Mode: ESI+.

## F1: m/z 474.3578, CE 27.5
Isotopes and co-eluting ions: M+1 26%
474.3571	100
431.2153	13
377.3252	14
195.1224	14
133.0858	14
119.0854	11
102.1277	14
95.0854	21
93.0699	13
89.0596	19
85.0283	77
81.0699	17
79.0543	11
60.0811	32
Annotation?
The ion is C29H48NO4+. Likely class: Fatty Acyls. It comes off at 340 s.

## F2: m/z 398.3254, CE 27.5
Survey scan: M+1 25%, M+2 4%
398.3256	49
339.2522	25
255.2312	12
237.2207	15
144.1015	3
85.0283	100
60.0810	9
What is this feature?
acylcarnitine; CAR 16:1; C23H43NO4; [M+H]+. It comes off at 341 s.

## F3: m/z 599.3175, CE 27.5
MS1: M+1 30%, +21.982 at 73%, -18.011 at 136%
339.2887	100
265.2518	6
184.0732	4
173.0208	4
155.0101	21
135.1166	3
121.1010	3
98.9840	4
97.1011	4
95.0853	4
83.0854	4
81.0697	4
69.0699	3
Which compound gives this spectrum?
[M+H]+ of LPI 18:1, C27H51O12P. It comes off at 342 s.

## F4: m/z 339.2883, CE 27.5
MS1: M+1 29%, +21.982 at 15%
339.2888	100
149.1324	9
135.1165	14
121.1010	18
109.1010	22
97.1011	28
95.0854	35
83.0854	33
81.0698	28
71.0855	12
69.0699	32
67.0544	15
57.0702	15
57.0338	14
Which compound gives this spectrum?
The ion is C21H39O3+. Likely class: Glycerolipids. Possibly formed in the source. It comes off at 342 s.

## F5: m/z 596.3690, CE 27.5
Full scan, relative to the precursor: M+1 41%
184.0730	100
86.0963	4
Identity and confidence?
[M+H]+ of LPC 24:6, C32H54NO7P. It comes off at 343 s.

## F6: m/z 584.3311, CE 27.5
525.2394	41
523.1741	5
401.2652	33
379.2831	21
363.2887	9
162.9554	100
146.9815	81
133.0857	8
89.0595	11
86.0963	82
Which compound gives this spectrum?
Likely formula C28H52NO8P ([M+Na]+, ion C28H52NNaO8P+). Likely class: Glycerophospholipids. It comes off at 343 s.

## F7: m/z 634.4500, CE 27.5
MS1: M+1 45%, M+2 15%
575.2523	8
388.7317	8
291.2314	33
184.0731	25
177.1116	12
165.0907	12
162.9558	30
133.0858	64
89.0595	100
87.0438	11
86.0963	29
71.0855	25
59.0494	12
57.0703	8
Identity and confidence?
The ion is C33H64NO10+. Likely class: Phenol ethers. It comes off at 345 s.

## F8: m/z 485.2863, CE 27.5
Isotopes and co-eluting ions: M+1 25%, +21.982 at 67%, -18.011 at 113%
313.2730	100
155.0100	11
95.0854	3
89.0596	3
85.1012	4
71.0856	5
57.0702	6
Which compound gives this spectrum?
[M+H]+ of C22H45O9P. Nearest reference: LPG 16:0; the fit is partial. Belongs to lysophosphatidylglycerol. It comes off at 346 s.

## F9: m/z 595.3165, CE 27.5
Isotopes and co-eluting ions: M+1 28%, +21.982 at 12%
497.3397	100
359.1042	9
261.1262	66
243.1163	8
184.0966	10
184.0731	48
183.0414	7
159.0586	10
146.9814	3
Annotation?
Likely formula C27H51N2O8PS ([M+H]+, ion C27H52N2O8PS+). Likely class: Carboxylic acids and derivatives. It comes off at 346 s.
Candidates for C27H51N2O8PS [M+H]+, with the chance of each: CCCCCCC=CCCCCCCCC(=O)SCCNC(=O)CCNC(=O)C(O)C(C)(C)COP(=O)(O)O (0.33); not listed (0.67)

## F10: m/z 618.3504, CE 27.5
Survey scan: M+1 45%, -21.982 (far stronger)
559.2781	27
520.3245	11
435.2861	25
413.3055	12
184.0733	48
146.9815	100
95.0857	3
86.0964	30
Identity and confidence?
[M+Na]+ of LPC 24:6, C32H54NO7P. This ion alone may not settle the call. It comes off at 346 s.

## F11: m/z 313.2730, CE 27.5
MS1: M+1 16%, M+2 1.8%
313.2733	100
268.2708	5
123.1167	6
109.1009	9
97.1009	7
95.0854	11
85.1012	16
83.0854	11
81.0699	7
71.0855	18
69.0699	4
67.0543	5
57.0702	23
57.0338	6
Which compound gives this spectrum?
The ion is C19H37O3+. Possibly formed in the source. It comes off at 347 s.

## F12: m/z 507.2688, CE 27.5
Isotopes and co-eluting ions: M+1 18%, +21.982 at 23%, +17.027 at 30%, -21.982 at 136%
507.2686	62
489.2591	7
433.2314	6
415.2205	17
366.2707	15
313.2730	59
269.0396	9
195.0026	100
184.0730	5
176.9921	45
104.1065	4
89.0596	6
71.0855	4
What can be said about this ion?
[M+Na]+ of LPG 16:0, C22H45O9P. It comes off at 347 s.

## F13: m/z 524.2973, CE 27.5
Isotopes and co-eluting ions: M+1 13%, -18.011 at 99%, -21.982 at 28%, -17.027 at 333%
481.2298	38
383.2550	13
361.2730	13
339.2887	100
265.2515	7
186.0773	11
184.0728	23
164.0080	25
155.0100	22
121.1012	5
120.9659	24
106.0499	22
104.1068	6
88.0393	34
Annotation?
Likely formula C24H46NO9P ([M+H]+, ion C24H47NO9P+). Likely class: Glycerophospholipids. It comes off at 348 s.

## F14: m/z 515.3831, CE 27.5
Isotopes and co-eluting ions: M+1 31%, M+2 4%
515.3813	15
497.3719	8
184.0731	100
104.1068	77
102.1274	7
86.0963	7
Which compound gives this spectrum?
C31H51N2O4+ fits the precursor and fragments; [M+H]+ of C31H50N2O4. Structure not assigned. It comes off at 349 s.

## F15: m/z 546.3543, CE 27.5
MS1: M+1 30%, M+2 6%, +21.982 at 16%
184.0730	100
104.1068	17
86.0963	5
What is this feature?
Level 3: LPC 20:3 | C28H52NO7P | [M+H]+. Double-bond position and branching are not determined. It comes off at 350 s.

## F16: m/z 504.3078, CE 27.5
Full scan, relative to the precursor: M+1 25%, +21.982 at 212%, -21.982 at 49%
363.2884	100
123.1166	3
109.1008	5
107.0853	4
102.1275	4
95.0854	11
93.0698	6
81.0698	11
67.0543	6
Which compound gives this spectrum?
[M+H]+ of LPE 20:3, C25H46NO7P (rule-based lipid annotation). Double-bond position and branching are not determined. It comes off at 350 s.

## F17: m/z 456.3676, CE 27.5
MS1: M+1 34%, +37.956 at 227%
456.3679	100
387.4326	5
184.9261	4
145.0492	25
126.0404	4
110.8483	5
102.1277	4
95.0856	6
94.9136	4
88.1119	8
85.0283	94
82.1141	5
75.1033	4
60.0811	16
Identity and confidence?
Level 3: CAR 19:1;O | C26H49NO5 | [M+H]+. It comes off at 351 s.

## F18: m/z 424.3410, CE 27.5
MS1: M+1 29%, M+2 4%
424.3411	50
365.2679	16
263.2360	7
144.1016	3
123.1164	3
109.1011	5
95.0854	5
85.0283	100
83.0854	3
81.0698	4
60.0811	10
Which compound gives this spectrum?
The ion is C25H46NO4+. Likely class: Fatty Acyls. It comes off at 351 s.

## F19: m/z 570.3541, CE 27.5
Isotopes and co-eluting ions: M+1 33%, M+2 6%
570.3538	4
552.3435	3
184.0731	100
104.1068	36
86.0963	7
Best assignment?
Lipid: LPC 22:5 (C30H52NO7P, [M+H]+). It comes off at 351 s.

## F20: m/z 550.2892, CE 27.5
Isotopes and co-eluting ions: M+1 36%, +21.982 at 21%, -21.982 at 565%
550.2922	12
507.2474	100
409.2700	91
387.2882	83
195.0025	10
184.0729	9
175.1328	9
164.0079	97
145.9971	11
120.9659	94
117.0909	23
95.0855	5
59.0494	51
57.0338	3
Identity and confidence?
The ion is C27H46NNaO7P+. It comes off at 352 s.

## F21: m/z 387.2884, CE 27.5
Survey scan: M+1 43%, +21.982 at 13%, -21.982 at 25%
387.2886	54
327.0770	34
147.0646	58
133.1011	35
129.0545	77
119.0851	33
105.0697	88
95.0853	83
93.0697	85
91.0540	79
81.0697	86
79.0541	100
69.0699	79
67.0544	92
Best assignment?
The ion is C25H39O3+. Possibly formed in the source. It comes off at 353 s.

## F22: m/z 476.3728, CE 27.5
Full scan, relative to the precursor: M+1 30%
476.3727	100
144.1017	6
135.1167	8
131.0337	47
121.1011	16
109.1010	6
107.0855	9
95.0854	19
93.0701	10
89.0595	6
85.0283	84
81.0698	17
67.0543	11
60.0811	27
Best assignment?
The ion is C29H50NO4+. Likely class: Fatty Acyls. It comes off at 355 s.

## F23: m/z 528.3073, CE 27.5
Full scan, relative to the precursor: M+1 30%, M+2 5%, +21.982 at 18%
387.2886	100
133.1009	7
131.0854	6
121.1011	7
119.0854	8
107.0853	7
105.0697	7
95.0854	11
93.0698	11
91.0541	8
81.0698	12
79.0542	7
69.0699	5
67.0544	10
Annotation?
[M+H]+ of LPE 22:5, C27H46NO7P (rule-based lipid annotation). It comes off at 356 s.

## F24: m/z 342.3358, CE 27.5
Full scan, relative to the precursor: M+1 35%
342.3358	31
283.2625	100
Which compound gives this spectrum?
The ion is C21H44NO2+. Likely class: Organonitrogen compounds. It comes off at 356 s.

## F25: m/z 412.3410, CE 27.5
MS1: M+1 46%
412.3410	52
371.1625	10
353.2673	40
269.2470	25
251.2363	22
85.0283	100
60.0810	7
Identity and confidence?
acylcarnitine; CAR 17:1; C24H45NO4; [M+H]+. It comes off at 357 s.

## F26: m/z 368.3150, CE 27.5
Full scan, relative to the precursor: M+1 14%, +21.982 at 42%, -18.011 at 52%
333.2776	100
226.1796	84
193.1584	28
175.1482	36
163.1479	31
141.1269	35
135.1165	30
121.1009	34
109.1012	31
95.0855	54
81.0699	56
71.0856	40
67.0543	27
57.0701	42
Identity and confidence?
Likely formula C22H41NO3 ([M+H]+, ion C22H42NO3+). It comes off at 358 s.

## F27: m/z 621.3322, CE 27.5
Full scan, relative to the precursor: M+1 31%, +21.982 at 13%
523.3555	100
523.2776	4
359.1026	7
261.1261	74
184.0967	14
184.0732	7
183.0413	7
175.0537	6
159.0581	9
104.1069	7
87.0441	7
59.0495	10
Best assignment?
Likely formula C29H53N2O8PS ([M+H]+, ion C29H54N2O8PS+). Likely class: Carboxylic acids and derivatives. It comes off at 358 s.
Candidates for C29H53N2O8PS [M+H]+, with the chance of each: CCCCCC=CCC=CCCCCCCCC(=O)SCCNC(=O)CCNC(=O)C(O)C(C)(C)COP(=O)(O)O (0.48); not listed (0.52)

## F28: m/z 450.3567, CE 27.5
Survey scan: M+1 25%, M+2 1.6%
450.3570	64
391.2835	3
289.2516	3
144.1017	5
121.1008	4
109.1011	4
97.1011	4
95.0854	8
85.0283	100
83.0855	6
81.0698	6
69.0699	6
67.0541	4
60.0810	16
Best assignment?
Lipid: CAR 20:3 (C27H47NO4, [M+H]+). It comes off at 358 s.

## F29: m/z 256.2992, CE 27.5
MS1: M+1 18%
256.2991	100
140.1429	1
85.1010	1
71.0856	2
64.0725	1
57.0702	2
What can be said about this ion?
The ion is C17H38N+. Likely class: Organonitrogen compounds. It comes off at 359 s.

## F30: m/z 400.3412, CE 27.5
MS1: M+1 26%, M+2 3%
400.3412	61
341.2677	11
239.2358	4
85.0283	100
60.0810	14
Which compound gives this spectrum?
The ion is C23H46NO4+. Likely class: Fatty Acyls. It comes off at 360 s.

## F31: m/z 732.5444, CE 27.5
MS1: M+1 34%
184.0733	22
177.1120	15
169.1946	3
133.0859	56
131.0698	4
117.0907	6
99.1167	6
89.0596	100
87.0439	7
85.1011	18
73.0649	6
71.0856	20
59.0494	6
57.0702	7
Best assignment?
Likely formula C36H74O13 ([M+NH4]+, ion C36H78NO13+). It comes off at 360 s.
Candidates for C36H74O13 [M+NH4]+, with the chance of each: CCCCCCCCCCCCOCCOCCOCCOCCOCCOCCOCCOCCOCCOCCOCCOCCO (0.46); not listed (0.54)

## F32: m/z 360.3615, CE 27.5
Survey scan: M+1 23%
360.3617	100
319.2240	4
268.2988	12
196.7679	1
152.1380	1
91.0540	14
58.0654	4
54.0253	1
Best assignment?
The ion is C25H46N+. Likely class: Benzene and substituted derivatives. It comes off at 365 s.

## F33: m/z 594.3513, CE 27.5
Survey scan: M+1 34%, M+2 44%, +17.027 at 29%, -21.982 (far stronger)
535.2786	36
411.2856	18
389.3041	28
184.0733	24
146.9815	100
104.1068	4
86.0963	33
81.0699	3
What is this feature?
[M+Na]+ of LPC 22:4, C30H54NO7P. It comes off at 366 s.

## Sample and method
Acquired on: Thermo Q Exactive Orbitrap
Run type: pooled QC
Method: positive mode
Run details: genotype: CHCHD10 S55L Het; treatment: Control Diet; chromatography: Reversed phase; Imtakt Cadenza CD-C18 (150 x 2.1mm, 3um)
Data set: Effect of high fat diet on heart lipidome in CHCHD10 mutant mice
